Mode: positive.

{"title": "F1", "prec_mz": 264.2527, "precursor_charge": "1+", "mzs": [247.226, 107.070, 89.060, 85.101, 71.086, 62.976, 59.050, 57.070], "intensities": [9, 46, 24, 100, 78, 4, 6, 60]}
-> Ion C14H34NO3+, likely [M+NH4]+ of C14H30O3; structure open. Likely class: Organooxygen compounds. tR 351 s.
Annotated peaks: 57.070: C4H9+; 59.050: C3H7O+; 71.086: C5H11+; 85.101: C6H13+; 107.070: C4H11O3+; 247.226: C14H31O3+ (NH3 lost)
Candidates for C14H30O3 [M+NH4]+, with the chance of each: 2-(2-decoxyethoxy)ethanol, CCCCCCCCCCOCCOCCO (0.13); 2-[2-(7-methylnonoxy)ethoxy]ethanol, CCC(C)CCCCCCOCCOCCO (0.10); 2-[2-(8-methylnonoxy)ethoxy]ethanol, CC(C)CCCCCCCOCCOCCO (0.05); 2-[2-(3-methylnonoxy)ethoxy]ethanol, CCCCCCC(C)CCOCCOCCO (0.03); CC(C)CCCC(C)CCOCCOCCO (in silico) (0.03); something else (0.66)

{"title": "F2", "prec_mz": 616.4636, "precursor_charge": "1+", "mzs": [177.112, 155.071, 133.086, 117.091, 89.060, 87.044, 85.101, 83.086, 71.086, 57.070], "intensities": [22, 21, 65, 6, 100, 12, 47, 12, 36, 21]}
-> Ion C30H66NO11+, likely [M+NH4]+ of C30H62O11; structure open. Likely class: Organooxygen compounds. tR 352 s.
Annotated peaks: 57.070: C4H9+; 71.086: C5H11+; 83.086: C6H11+; 85.101: C6H13+; 87.044: C4H7O2+; 89.060: C4H9O2+; 117.091: C6H13O2+; 133.086: C6H13O3+; 155.071: C8H11O3+; 177.112: C8H17O4+
Candidates for C30H62O11 [M+NH4]+, with the chance of each: CCCCCCCCCCOCCOCCOCCOCCOCCOCCOCCOCCOCCOCCO (0.48); CC(C)CCCCCCCOCCOCCOCCOCCOCCOCCOCCOCCOCCOCCO (in silico) (0.03); something else (0.49)

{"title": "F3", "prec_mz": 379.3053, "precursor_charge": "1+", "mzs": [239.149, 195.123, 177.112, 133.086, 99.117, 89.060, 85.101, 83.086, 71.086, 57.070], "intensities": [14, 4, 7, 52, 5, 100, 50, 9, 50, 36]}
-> The ion is C20H43O6+. tR 354 s.
Annotated peaks: 57.070: C4H9+; 71.086: C5H11+; 83.086: C6H11+; 85.101: C6H13+; 89.060: C4H9O2+; 99.117: C7H15+; 133.086: C6H13O3+; 177.112: C8H17O4+; 239.149: C10H23O6+

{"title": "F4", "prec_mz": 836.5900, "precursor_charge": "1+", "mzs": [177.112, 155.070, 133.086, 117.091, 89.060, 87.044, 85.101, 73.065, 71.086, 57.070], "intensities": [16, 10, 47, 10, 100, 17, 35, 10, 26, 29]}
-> Ion C40H86NO16+, likely [M+NH4]+ of C40H82O16; structure open. Likely class: Organooxygen compounds. tR 357 s.
Annotated peaks: 57.070: C4H9+; 71.086: C5H11+; 73.065: C4H9O+; 85.101: C6H13+; 87.044: C4H7O2+; 89.060: C4H9O2+; 117.091: C6H13O2+; 133.086: C6H13O3+; 155.070: C8H11O3+; 177.112: C8H17O4+
Candidates for C40H82O16 [M+NH4]+, with the chance of each: CCCCCCCCCCOCCOCCOCCOCCOCCOCCOCCOCCOCCOCCOCCOCCOCCOCCOCCO (0.48); something else (0.52)

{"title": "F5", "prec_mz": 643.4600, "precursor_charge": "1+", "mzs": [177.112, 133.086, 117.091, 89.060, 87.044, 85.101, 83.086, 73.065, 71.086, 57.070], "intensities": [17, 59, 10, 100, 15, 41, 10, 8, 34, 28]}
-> The ion is C32H67O12+. Likely class: Organooxygen compounds. tR 359 s.
Annotated peaks: 57.070: C4H9+; 71.086: C5H11+; 73.065: C4H9O+; 83.086: C6H11+; 85.101: C6H13+; 87.044: C4H7O2+; 89.060: C4H9O2+; 117.091: C6H13O2+; 133.086: C6H13O3+; 177.112: C8H17O4+

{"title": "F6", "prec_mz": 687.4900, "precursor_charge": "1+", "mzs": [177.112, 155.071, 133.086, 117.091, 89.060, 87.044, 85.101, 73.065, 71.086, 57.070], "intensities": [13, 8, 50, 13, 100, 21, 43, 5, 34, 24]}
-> Ion C34H71O13+, likely [M+H]+ of C34H70O13; structure open. tR 361 s.
Annotated peaks: 57.070: C4H9+; 71.086: C5H11+; 73.065: C4H9O+; 85.101: C6H13+; 87.044: C4H7O2+; 89.060: C4H9O2+; 117.091: C6H13O2+; 133.086: C6H13O3+; 155.071: C8H11O3+; 177.112: C8H17O4+
Candidates for C34H70O13 [M+H]+, with the chance of each: CCCCCCCCCCOCCOCCOCCOCCOCCOCCOCCOCCOCCOCCOCCOCCO (0.48); something else (0.52)

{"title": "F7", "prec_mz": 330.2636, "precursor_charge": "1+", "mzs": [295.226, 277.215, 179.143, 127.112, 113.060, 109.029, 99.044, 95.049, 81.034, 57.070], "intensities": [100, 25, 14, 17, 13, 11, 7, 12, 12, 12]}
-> Ion C18H36NO4+, likely [M+NH4]+ of C18H32O4; structure open. tR 361 s.
Annotated peaks: 57.070: C4H9+; 81.034: C5H5O+; 95.049: C6H7O+; 99.044: C5H7O2+; 109.029: C6H5O2+; 113.060: C6H9O2+; 127.112: C8H15O+; 179.143: C12H19O+; 295.226: C18H31O3+ (H2O + NH3 lost)

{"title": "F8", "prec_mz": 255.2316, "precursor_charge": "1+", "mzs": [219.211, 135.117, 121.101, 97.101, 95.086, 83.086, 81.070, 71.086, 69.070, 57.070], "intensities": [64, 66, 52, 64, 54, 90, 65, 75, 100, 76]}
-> The ion is C16H31O2+. Likely class: Fatty Acyls. tR 363 s.
Annotated peaks: 57.070: C4H9+; 69.070: C5H9+; 71.086: C5H11+; 81.070: C6H9+; 83.086: C6H11+; 95.086: C7H11+; 97.101: C7H13+; 121.101: C9H13+; 135.117: C10H15+; 219.211: C16H27+ (2 H2O lost)

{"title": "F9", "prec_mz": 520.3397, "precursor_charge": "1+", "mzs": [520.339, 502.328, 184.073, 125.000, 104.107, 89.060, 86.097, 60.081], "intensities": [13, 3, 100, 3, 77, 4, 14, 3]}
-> LPC 18:2, C26H50NO7P, [M+H]+; lysophosphatidylcholine by its class-specific fragments. tR 363 s.
Annotated peaks: 86.097: C5H12N+; 104.107: C5H14NO+; 184.073: C5H15NO4P+; 520.339: precursor

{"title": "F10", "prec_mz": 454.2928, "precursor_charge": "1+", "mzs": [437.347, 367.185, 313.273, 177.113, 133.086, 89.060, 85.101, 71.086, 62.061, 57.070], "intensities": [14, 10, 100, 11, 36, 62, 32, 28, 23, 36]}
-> Fragments are those of a lysophosphatidylethanolamine. Mass fits LPE 16:0, C21H44NO7P, as [M+H]+. tR 369 s.
Annotated peaks: 57.070: C4H9+; 62.061: C2H8NO+; 71.086: C5H11+; 85.101: C6H13+; 89.060: C4H9O2+; 133.086: C6H13O3+; 177.113: C8H17O4+; 313.273: C19H37O3+

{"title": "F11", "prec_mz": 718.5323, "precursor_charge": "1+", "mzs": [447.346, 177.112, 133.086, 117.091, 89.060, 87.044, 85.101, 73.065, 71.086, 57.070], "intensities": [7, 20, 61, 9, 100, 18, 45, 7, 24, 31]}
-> Ion C35H76NO13+, likely [M+NH4]+ of C35H72O13; structure open. tR 372 s.
Annotated peaks: 57.070: C4H9+; 71.086: C5H11+; 73.065: C4H9O+; 85.101: C6H13+; 87.044: C4H7O2+; 89.060: C4H9O2+; 117.091: C6H13O2+; 133.086: C6H13O3+; 177.112: C8H17O4+
Candidates for C35H72O13 [M+NH4]+, with the chance of each: CCCCCCCCCCCOCCOCCOCCOCCOCCOCCOCCOCCOCCOCCOCCOCCO (0.48); something else (0.52)

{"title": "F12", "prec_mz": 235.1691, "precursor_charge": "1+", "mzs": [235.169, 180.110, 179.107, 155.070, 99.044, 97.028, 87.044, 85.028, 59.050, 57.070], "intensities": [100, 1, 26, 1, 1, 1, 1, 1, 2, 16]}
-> The ion is C15H23O2+. tR 373 s.
Annotated peaks: 57.070: C4H9+; 59.050: C3H7O+; 179.107: C11H15O2+ (C4H8 lost); 235.169: precursor

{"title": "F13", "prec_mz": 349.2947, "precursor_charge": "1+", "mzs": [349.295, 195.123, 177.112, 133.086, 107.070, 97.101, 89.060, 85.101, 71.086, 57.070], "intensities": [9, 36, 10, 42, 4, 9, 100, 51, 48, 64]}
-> The ion is C19H41O5+. Likely class: Organooxygen compounds. tR 373 s.
Annotated peaks: 57.070: C4H9+; 71.086: C5H11+; 85.101: C6H13+; 97.101: C7H13+; 107.070: C4H11O3+; 195.123: C8H19O5+; 349.295: precursor

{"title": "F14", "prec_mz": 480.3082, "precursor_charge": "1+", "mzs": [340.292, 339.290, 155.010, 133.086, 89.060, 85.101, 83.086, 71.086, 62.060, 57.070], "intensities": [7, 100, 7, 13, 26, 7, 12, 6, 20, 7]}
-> LPE 18:1, C23H46NO7P, [M+H]+; lysophosphatidylethanolamine by its class-specific fragments. Double-bond position and branching are not determined. tR 379 s.
Annotated peaks: 57.070: C4H9+; 62.060: C2H8NO+; 71.086: C5H11+; 83.086: C6H11+; 85.101: C6H13+; 89.060: C4H9O2+; 133.086: C6H13O3+; 155.010: C3H8O5P+; 339.290: C21H39O3+

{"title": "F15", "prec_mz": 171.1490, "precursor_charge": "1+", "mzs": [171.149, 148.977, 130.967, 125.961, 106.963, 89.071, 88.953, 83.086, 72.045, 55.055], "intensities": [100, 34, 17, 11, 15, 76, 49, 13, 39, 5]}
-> The ion is C9H19N2O+. tR 379 s.
Annotated peaks: 55.055: C4H7+; 72.045: C3H6NO+ (C6H13N lost); 83.086: C6H11+ (C3H8N2O lost); 89.071: C3H9N2O+ (C6H10 lost); 171.149: precursor
Candidates for C9H18N2O [M+H]+, with the chance of each: 3-Cyclohexyl-1,1-dimethylurea, CN(C)C(=O)NC1CCCCC1 (0.37); something else (0.63)

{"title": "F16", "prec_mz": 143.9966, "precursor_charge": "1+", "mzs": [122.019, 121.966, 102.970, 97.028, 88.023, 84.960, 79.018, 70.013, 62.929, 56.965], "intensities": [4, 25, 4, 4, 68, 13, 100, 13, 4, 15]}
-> Not annotated. tR 380 s.

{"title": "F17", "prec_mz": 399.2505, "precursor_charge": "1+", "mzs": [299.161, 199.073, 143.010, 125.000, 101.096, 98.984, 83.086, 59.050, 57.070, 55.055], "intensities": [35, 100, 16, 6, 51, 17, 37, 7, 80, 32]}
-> Best structure, with high confidence: Tri(butoxyethyl)phosphate, CCCCOCCOP(=O)(OCCOCCCC)OCCOCCCC (C18H39O7P, [M+H]+). tR 384 s.
Annotated peaks: 55.055: C4H7+; 57.070: C4H9+ (piece *CCCC); 59.050: C3H7O+; 83.086: C6H11+; 98.984: H4O4P+; 101.096: C6H13O+ (piece *CCOCCCC); 125.000: C2H6O4P+; 143.010: C2H8O5P+; 199.073: C6H16O5P+; 299.161: C12H28O6P+ (piece *OP(=O)(OCCOCCCC)OCCOCCCC)
Candidates for C18H39O7P [M+H]+, with the chance of each: Tri(butoxyethyl)phosphate, CCCCOCCOP(=O)(OCCOCCCC)OCCOCCCC (0.97); something else (0.03)

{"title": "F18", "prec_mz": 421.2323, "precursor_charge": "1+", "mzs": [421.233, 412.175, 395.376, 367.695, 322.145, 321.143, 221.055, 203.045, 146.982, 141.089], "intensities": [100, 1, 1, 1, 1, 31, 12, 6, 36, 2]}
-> Ion C18H39NaO7P+, likely [M+Na]+ of C18H39O7P; structure open. Likely class: Organic phosphoric acids and derivatives. tR 384 s.
Annotated peaks: 141.089: C6H14NaO2+; 146.982: C2H5NaO4P+; 203.045: C6H13NaO4P+; 221.055: C6H15NaO5P+; 321.143: C12H27NaO6P+; 421.233: precursor
Candidates for C18H39O7P [M+Na]+, with the chance of each: Tri(butoxyethyl)phosphate, CCCCOCCOP(=O)(OCCOCCCC)OCCOCCCC (0.17); something else (0.83)

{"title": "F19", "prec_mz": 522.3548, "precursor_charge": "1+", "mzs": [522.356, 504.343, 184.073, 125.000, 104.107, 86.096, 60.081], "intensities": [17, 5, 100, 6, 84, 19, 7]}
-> LPC 18:1, C26H52NO7P, [M+H]+; lysophosphatidylcholine by its class-specific fragments. tR 386 s.
Annotated peaks: 60.081: C3H10N+; 86.096: C5H12N+; 104.107: C5H14NO+; 125.000: C2H6O4P+; 184.073: C5H15NO4P+; 504.343: C26H51NO6P+ (H2O lost); 522.356: precursor

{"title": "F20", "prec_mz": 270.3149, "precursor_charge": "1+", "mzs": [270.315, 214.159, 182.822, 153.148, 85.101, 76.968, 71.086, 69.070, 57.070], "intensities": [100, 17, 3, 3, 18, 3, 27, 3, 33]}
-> The ion is C18H40N+. tR 409 s.
Annotated peaks: 57.070: C4H9+; 69.070: C5H9+; 71.086: C5H11+; 85.101: C6H13+; 270.315: precursor

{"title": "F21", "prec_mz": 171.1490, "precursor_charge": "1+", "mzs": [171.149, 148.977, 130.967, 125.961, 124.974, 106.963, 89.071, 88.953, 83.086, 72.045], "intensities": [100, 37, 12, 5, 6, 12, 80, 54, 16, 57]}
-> The ion is C9H19N2O+. tR 410 s.
Annotated peaks: 72.045: C3H6NO+ (C6H13N lost); 83.086: C6H11+ (C3H8N2O lost); 89.071: C3H9N2O+ (C6H10 lost); 171.149: precursor
Candidates for C9H18N2O [M+H]+, with the chance of each: 3-Cyclohexyl-1,1-dimethylurea, CN(C)C(=O)NC1CCCCC1 (0.37); something else (0.63)

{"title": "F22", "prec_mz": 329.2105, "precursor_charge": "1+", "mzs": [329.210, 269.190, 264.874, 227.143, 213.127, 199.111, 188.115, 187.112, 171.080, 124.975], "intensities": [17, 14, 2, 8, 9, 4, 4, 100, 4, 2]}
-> Ion C21H29O3+, likely [M+H]+ of C21H28O3; structure open. Likely class: Prenol lipids. tR 413 s.
Annotated peaks: 171.080: C12H11O+; 187.112: C13H15O+; 199.111: C14H15O+; 213.127: C15H17O+; 227.143: C16H19O+; 269.190: C19H25O+ (C2H4O2 lost); 329.210: precursor
Candidates for C21H28O3 [M+H]+, with the chance of each: methyl 7-oxodehydroabietate, COC(=O)C1(C)CCCC2(C)c3ccc(C(C)C)cc3C(=O)CC12 (0.49); COC(=O)C1(C)CCCC2(C)c3cc(O)c(C(C)C)cc3C=CC12 (0.14); C=C(C)c1cc(O)cc2c1CCC1C(C)(C(=O)OC)CCCC21C (0.06); something else (0.31)

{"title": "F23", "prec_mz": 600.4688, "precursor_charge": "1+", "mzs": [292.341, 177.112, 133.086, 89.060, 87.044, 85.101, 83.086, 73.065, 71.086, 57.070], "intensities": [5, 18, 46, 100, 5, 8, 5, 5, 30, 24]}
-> Neutral formula C30H62O10 ([M+NH4]+); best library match Polidocanol, SMILES CCCCCCCCCCCCOCCOCCOCCOCCOCCOCCOCCOCCOCCO. Chain isomers are possible. Class: Organic oxygen compounds > Organooxygen compounds. tR 415 s.
Annotated peaks: 57.070: C4H9+; 71.086: C5H11+; 73.065: C4H9O+; 85.101: C6H13+; 89.060: C4H9O2+; 133.086: C6H13O3+; 177.112: C8H17O4+

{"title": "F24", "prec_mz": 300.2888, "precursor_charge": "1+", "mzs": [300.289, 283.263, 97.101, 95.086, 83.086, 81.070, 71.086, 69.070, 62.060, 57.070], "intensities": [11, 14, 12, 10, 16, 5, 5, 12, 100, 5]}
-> [M+H]+, C18H37NO2, CCCCCCCCCCCCCCCC(=O)NCCO, Palmitoylethanolamide [level 2] In shorthand, NAE 16:0. Chain, branch and double-bond positions are not determined. Compound class: Carboximidic acids and derivatives. tR 430 s.
Annotated peaks: 57.070: C4H9+; 62.060: C2H8NO+; 69.070: C5H9+; 71.086: C5H11+; 81.070: C6H9+; 83.086: C6H11+; 95.086: C7H11+; 97.101: C7H13+; 283.263: C18H35O2+ (NH3 lost); 300.289: precursor

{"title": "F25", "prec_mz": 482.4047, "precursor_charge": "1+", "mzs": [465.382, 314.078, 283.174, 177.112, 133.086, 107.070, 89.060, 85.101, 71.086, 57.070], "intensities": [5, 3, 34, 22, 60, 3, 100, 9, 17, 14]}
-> Ion C25H56NO7+, likely [M+NH4]+ of C25H52O7; structure open. Likely class: Organooxygen compounds. tR 433 s.
Annotated peaks: 57.070: C4H9+; 71.086: C5H11+; 85.101: C6H13+; 283.174: C12H27O7+
Candidates for C25H52O7 [M+NH4]+, with the chance of each: CCCCCCCCCCCCCOCCOCCOCCOCCOCCOCCO (0.28); CCCCCCCCCCCC(C)OCCOCCOCCOCCOCCOCCO (in silico) (0.06); something else (0.66)

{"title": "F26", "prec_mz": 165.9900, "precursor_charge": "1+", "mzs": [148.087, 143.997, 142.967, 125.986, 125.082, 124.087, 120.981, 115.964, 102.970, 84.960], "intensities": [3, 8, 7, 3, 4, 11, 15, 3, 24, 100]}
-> No annotation. tR 434 s.

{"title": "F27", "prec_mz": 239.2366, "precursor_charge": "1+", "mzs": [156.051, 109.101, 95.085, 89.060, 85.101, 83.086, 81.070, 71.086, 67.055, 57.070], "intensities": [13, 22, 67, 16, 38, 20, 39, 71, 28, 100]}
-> The ion is C16H31O+. Likely class: Fatty Acyls. tR 455 s.
Annotated peaks: 57.070: C4H9+; 67.055: C5H7+; 71.086: C5H11+; 81.070: C6H9+; 83.086: C6H11+; 85.101: C6H13+; 95.085: C7H11+; 109.101: C8H13+

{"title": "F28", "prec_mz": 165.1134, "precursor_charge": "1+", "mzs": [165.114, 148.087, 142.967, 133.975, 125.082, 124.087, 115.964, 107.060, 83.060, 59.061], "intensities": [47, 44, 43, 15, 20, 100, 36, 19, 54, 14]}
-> The ion is C8H13N4+. tR 470 s.
Annotated peaks: 59.061: C2H7N2+; 83.060: C4H7N2+ (C4H6N2 lost); 107.060: C6H7N2+ (C2H6N2 lost); 124.087: C6H10N3+ (C2H3N lost); 125.082: C5H9N4+ (C3H4 lost); 148.087: C8H10N3+ (NH3 lost); 165.114: precursor

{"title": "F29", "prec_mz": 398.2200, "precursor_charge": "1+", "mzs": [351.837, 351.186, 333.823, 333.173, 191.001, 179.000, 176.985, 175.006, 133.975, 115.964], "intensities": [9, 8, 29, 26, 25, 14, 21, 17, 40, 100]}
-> Unknown. tR 484 s.

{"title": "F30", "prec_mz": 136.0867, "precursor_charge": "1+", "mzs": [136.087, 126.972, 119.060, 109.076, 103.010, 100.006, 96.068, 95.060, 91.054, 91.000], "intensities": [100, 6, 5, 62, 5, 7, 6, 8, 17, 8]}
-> The ion is C7H10N3+. tR 487 s.
Annotated peaks: 95.060: C5H7N2+ (C2H3N lost); 109.076: C6H9N2+ (HCN lost); 119.060: C7H7N2+ (NH3 lost); 136.087: precursor

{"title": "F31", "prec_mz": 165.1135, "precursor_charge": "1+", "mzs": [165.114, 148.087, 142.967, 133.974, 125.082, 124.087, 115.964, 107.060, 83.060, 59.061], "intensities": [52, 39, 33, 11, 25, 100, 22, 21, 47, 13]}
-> The ion is C8H13N4+. tR 501 s.
Annotated peaks: 59.061: C2H7N2+; 83.060: C4H7N2+ (C4H6N2 lost); 107.060: C6H7N2+ (C2H6N2 lost); 124.087: C6H10N3+ (C2H3N lost); 125.082: C5H9N4+ (C3H4 lost); 148.087: C8H10N3+ (NH3 lost); 165.114: precursor

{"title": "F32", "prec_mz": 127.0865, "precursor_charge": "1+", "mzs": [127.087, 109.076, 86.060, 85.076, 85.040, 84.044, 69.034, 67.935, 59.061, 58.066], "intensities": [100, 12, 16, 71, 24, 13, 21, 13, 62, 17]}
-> The ion is C6H11N2O+. tR 511 s.
Annotated peaks: 58.066: C3H8N+ (C3H3NO lost); 59.061: C2H7N2+ (C4H4O lost); 69.034: C4H5O+ (C2H6N2 lost); 84.044: C4H6NO+ (C2H5N lost); 85.040: C3H5N2O+ (C3H6 lost); 85.076: C4H9N2+ (C2H2O lost); 86.060: C4H8NO+ (C2H3N lost); 109.076: C6H9N2+ (H2O lost); 127.087: precursor

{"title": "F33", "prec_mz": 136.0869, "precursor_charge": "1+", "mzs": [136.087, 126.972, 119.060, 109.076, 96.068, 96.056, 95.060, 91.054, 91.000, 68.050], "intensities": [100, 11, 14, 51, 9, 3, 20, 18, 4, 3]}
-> The ion is C7H10N3+. tR 520 s.
Annotated peaks: 68.050: C4H6N+ (C3H4N2 lost); 95.060: C5H7N2+ (C2H3N lost); 96.056: C4H6N3+ (C3H4 lost); 109.076: C6H9N2+ (HCN lost); 119.060: C7H7N2+ (NH3 lost); 136.087: precursor

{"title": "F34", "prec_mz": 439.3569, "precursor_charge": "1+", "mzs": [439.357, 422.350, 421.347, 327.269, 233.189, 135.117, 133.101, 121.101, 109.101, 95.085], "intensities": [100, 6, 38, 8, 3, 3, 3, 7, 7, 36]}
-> The ion is C30H47O2+. tR 522 s.
Annotated peaks: 95.085: C7H11+; 109.101: C8H13+; 121.101: C9H13+; 133.101: C10H13+; 135.117: C10H15+; 233.189: C16H25O+; 327.269: C23H35O+; 421.347: C30H45O+ (H2O lost); 439.357: precursor

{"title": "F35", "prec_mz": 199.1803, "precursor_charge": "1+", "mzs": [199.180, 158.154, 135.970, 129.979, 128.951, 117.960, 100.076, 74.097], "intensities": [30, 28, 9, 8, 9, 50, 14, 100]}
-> Ion C11H23N2O+, likely [M+H]+ of C11H22N2O; structure open. Likely class: Organic carbonic acids and derivatives. tR 525 s.
Annotated peaks: 74.097: C4H12N+; 100.076: C5H10NO+ (C6H13N lost); 158.154: C9H20NO+ (C2H3N lost); 199.180: precursor
Candidates for C11H22N2O [M+H]+, with the chance of each: 3-cyclohexyl-1,1-diethylurea, CCN(CC)C(=O)NC1CCCCC1 (0.35); something else (0.65)

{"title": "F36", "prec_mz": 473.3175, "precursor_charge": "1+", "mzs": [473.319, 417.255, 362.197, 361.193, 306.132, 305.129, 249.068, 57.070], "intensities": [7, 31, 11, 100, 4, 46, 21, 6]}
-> Ion C29H46O3P+, likely [M+H]+ of C29H45O3P; structure open. tR 530 s.
Annotated peaks: 57.070: C4H9+; 249.068: C13H14O3P+; 305.129: C17H22O3P+; 361.193: C21H30O3P+; 417.255: C25H38O3P+ (C4H8 lost); 473.319: precursor
Candidates for C29H45O3P [M+H]+, with the chance of each: CC(C)(C)c1ccc(OP(C)(=O)Oc2ccc(C(C)(C)C)cc2C(C)(C)C)c(C(C)(C)C)c1 (0.25); bis(2,4-ditert-butylphenyl) methyl phosphite, COP(Oc1ccc(C(C)(C)C)cc1C(C)(C)C)Oc1ccc(C(C)(C)C)cc1C(C)(C)C (0.14); Cc1cc(C(C)(C)C)c(OP(O)Oc2ccc(C(C)(C)C)cc2C(C)(C)C)c(C(C)(C)C)c1 (0.11); something else (0.50)

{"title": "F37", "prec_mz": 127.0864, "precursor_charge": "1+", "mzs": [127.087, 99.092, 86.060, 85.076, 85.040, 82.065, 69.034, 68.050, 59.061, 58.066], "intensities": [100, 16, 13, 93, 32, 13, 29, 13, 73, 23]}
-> The ion is C6H11N2O+. tR 542 s.
Annotated peaks: 58.066: C3H8N+ (C3H3NO lost); 59.061: C2H7N2+ (C4H4O lost); 68.050: C4H6N+ (C2H5NO lost); 69.034: C4H5O+ (C2H6N2 lost); 82.065: C5H8N+ (CH3NO lost); 85.040: C3H5N2O+ (C3H6 lost); 85.076: C4H9N2+ (C2H2O lost); 86.060: C4H8NO+ (C2H3N lost); 99.092: C5H11N2+ (CO lost); 127.087: precursor

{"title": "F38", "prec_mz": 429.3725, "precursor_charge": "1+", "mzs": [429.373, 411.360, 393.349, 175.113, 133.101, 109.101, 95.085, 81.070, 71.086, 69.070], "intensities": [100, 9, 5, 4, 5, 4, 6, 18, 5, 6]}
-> Ion C29H49O2+, likely [M+H]+ of C29H48O2; structure open. Likely class: Steroids and steroid derivatives. tR 546 s.
Annotated peaks: 69.070: C5H9+; 71.086: C5H11+; 81.070: C6H9+; 95.085: C7H11+; 109.101: C8H13+; 133.101: C10H13+; 175.113: C12H15O+; 411.360: C29H47O+ (H2O lost); 429.373: precursor
Candidates for C29H48O2 [M+H]+, with the chance of each: CCC(CCC(C)C1CCC2C3C(=O)C=C4CC(O)CCC4(C)C3CCC12C)C(C)C (0.46); Stigmastane-3,6-dione, CCC(CCC(C)C1CCC2C3CC(=O)C4CC(=O)CCC4(C)C3CCC12C)C(C)C (0.08); CCC(CCC(C)C1CCC2C3C(C=O)=C4CC(O)CCC4(C)C3CCC12C)C(C)C (0.04); CCC(CCC(C)C1CCC2C3C(=O)C(=O)C4CCCCC4(C)C3CCC12C)C(C)C (0.03); something else (0.39)

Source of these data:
Organism or sample type: Homo sapiens
MS platform: Q Exactive
Study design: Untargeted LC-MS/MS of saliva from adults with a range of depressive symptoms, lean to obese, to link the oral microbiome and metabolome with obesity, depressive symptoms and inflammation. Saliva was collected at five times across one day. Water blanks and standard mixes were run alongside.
Material: saliva
Extract: 80% methanol
Time: 10:00 h
Data set: SEED - Saliva Dataset
